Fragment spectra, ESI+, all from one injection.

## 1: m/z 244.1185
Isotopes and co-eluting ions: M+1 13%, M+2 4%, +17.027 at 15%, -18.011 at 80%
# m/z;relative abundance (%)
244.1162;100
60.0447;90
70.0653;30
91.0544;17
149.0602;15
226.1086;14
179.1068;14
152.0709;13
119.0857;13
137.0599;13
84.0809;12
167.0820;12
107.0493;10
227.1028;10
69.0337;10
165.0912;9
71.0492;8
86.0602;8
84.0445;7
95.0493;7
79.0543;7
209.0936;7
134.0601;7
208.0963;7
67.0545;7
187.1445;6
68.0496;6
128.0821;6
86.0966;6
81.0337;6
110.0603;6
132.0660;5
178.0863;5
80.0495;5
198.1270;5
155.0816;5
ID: Unknown. RT = 624 s Energy setting: 53.

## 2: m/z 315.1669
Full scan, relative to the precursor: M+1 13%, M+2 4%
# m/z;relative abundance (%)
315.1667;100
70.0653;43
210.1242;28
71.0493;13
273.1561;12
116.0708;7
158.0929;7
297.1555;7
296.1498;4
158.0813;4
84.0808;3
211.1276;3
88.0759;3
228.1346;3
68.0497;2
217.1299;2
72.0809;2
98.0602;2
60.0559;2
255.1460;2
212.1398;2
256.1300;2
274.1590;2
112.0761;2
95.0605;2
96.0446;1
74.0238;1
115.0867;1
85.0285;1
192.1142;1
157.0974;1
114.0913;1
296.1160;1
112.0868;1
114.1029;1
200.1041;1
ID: Ion formula C13H23N4O5+; adduct and structure open. (p = 0.93). RT = 621 s Energy setting: 53.
Peaks:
68.0497 = C4H6N+
70.0653 = C4H8N+
71.0493 = C4H7O+
72.0809 = C4H10N+
84.0808 = C5H10N+
88.0759 = C4H10NO+
98.0602 = C5H8NO+
116.0708 = C5H10NO2+
158.0813 = C7H12NO3+
158.0929 = C6H12N3O2+
210.1242 = C10H16N3O2+
212.1398 = C10H18N3O2+
217.1299 = C8H17N4O3+
228.1346 = C10H18N3O3+
255.1460 = C11H19N4O3+
256.1300 = C11H18N3O4+
273.1561 = C11H21N4O4+
297.1555 = C13H21N4O4+
315.1667 = C13H23N4O5+ (precursor)

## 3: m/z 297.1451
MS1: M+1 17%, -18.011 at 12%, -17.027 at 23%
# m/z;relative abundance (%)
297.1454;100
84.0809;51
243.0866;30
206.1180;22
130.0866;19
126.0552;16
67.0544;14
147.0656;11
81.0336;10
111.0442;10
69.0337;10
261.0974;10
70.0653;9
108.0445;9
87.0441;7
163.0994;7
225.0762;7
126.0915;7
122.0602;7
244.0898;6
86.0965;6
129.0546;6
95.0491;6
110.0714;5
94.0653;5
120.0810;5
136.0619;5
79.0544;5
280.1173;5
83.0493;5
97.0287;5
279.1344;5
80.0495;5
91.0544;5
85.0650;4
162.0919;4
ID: Ion formula C14H21N2O5+; adduct and structure open. (p = 0.95). RT = 627 s Energy setting: 53.
Peaks:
67.0544 = C5H7+
69.0337 = C4H5O+
70.0653 = C4H8N+
79.0544 = C6H7+
80.0495 = C5H6N+
81.0336 = C5H5O+
83.0493 = C5H7O+
84.0809 = C5H10N+
85.0650 = C5H9O+
86.0965 = C5H12N+
87.0441 = C4H7O2+
91.0544 = C7H7+
94.0653 = C6H8N+
95.0491 = C6H7O+
97.0287 = C5H5O2+
108.0445 = C6H6NO+
111.0442 = C6H7O2+
120.0810 = C8H10N+
122.0602 = C7H8NO+
126.0552 = C6H8NO2+
126.0915 = C7H12NO+
129.0546 = C6H9O3+
130.0866 = C6H12NO2+
147.0656 = C6H11O4+
162.0919 = C10H12NO+
163.0994 = C10H13NO+•
206.1180 = C12H16NO2+
225.0762 = C11H13O5+
279.1344 = C14H19N2O4+
297.1454 = C14H21N2O5+ (precursor)

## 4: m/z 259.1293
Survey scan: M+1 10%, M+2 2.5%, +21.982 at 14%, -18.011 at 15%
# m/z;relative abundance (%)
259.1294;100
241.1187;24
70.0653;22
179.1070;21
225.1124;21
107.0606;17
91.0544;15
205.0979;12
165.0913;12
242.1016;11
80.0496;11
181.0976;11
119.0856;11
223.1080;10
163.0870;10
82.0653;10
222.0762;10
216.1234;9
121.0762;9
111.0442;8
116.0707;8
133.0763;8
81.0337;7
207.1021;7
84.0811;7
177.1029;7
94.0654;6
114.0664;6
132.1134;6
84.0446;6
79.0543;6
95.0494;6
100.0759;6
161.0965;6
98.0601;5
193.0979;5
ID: Ion C11H19N2O5+, likely [M+H]+ of C11H18N2O5; structure open. (p = 0.84). RT = 624 s Energy setting: 53.
Peaks:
70.0653 = C4H8N+
79.0543 = C6H7+
80.0496 = C5H6N+
81.0337 = C5H5O+
82.0653 = C5H8N+
84.0446 = C4H6NO+
84.0811 = C5H10N+
91.0544 = C7H7+
94.0654 = C6H8N+
95.0494 = C6H7O+
98.0601 = C5H8NO+
100.0759 = C5H10NO+
107.0606 = C6H7N2+
111.0442 = C6H7O2+
116.0707 = C5H10NO2+
119.0856 = C9H11+
121.0762 = C7H9N2+
133.0763 = C8H9N2+
163.0870 = C9H11N2O+
165.0913 = C10H13O2+
177.1029 = C10H13N2O+
181.0976 = C9H13N2O2+
193.0979 = C10H13N2O2+
205.0979 = C11H13N2O2+
216.1234 = C10H18NO4+
223.1080 = C11H15N2O3+
241.1187 = C11H17N2O4+
259.1294 = C11H19N2O5+ (precursor)

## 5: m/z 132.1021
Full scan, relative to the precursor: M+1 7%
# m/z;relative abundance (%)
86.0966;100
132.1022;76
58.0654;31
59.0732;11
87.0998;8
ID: Ion C6H14NO2+, likely [M+H]+ of C6H13NO2; structure open. (p = 0.90). RT = 623 s Energy setting: 53.
Peaks:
58.0654 = C3H8N+
86.0966 = C5H12N+
132.1022 = C6H14NO2+ (precursor)
Possible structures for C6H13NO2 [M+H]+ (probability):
Alanine betaine, CC(C(=O)[O-])[N+](C)(C)C, p=25%
Leucine, CC(C)CC(N)C(=O)O, p=6%
Isoleucine, CCC(C)C(N)C(=O)O, p=6%
other, p=63%

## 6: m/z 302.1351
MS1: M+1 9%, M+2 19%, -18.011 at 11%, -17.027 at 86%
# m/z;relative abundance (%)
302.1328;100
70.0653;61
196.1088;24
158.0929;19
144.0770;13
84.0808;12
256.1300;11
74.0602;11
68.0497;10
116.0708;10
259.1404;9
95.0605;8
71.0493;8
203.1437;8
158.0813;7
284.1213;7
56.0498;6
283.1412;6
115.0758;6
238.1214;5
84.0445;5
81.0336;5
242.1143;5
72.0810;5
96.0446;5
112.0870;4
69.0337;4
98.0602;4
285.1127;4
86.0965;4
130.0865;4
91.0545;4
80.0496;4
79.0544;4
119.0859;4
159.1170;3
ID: Not annotated. RT = 624 s Energy setting: 53.

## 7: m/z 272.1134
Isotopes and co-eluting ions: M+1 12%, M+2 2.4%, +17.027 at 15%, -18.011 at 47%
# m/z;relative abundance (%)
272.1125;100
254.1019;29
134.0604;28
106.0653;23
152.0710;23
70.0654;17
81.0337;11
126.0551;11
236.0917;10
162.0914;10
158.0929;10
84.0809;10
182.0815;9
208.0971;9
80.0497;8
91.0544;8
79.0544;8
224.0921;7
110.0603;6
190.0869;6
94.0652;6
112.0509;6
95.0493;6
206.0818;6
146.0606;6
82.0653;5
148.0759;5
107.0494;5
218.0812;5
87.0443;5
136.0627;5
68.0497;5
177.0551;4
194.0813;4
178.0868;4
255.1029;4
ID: Ion formula C12H18NO6+; adduct and structure open. (p = 0.99). RT = 621 s Energy setting: 53.
Peaks:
68.0497 = C4H6N+
70.0654 = C4H8N+
79.0544 = C6H7+
80.0497 = C5H6N+
81.0337 = C5H5O+
82.0653 = C5H8N+
84.0809 = C5H10N+
87.0443 = C4H7O2+
91.0544 = C7H7+
94.0652 = C6H8N+
95.0493 = C6H7O+
106.0653 = C7H8N+
107.0494 = C7H7O+
110.0603 = C6H8NO+
126.0551 = C6H8NO2+
134.0604 = C8H8NO+
146.0606 = C9H8NO+
148.0759 = C9H10NO+
152.0710 = C8H10NO2+
162.0914 = C10H12NO+
177.0551 = C10H9O3+
178.0868 = C10H12NO2+
182.0815 = C9H12NO3+
190.0869 = C11H12NO2+
194.0813 = C10H12NO3+
206.0818 = C11H12NO3+
208.0971 = C11H14NO3+
218.0812 = C12H12NO3+
224.0921 = C11H14NO4+
236.0917 = C12H14NO4+
254.1019 = C12H16NO5+
272.1125 = C12H18NO6+ (precursor)

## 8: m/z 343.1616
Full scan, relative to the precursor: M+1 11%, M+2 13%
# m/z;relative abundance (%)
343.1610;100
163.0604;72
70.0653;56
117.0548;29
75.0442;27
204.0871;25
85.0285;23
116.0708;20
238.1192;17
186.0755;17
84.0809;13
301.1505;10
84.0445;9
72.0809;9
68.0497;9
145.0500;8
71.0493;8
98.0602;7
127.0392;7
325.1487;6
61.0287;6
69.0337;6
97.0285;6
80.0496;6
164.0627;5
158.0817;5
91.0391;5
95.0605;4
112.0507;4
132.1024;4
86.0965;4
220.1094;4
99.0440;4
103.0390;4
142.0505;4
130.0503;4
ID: Ion formula probably C14H23N4O6+. Another ion of the same compound would help confirm this. (p = 0.80). RT = 625 s Energy setting: 53.
Peaks:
61.0287 = C2H5O2+
68.0497 = C4H6N+
69.0337 = C4H5O+
70.0653 = C4H8N+
71.0493 = C4H7O+
72.0809 = C4H10N+
75.0442 = C3H7O2+
80.0496 = C5H6N+
84.0445 = C4H6NO+
84.0809 = C5H10N+
85.0285 = C4H5O2+
86.0965 = C5H12N+
91.0391 = C3H7O3+
95.0605 = C5H7N2+
97.0285 = C5H5O2+
98.0602 = C5H8NO+
99.0440 = C5H7O2+
103.0390 = C4H7O3+
112.0507 = C4H6N3O+
116.0708 = C5H10NO2+
117.0548 = C5H9O3+
127.0392 = C6H7O3+
130.0503 = C5H8NO3+
132.1024 = C6H14NO2+
142.0505 = C6H8NO3+
145.0500 = C6H9O4+
158.0817 = C7H12NO3+
163.0604 = C6H11O5+
204.0871 = C8H14NO5+
238.1192 = C11H16N3O3+
301.1505 = C12H21N4O5+
343.1610 = C14H23N4O6+ (precursor)

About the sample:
Species named by the depositors: Mus musculus
Acquired on: Thermo Q Exactive Orbitrap
Preparation in this study: Stool homogenized in 50% acetonitrile, extracted with cold methanol containing labelled internal standards; 10 uL injected on HILIC (ZIC-pHILIC) LC-MS, Q Exactive Orbitrap, full scan with polarity switching, 85-1275 m/z; IDEOM processing.
Run details: chromatography: HILIC; Merck SeQuant ZIC-pHILIC (150 x 2.1mm,5um); material: Feces
Data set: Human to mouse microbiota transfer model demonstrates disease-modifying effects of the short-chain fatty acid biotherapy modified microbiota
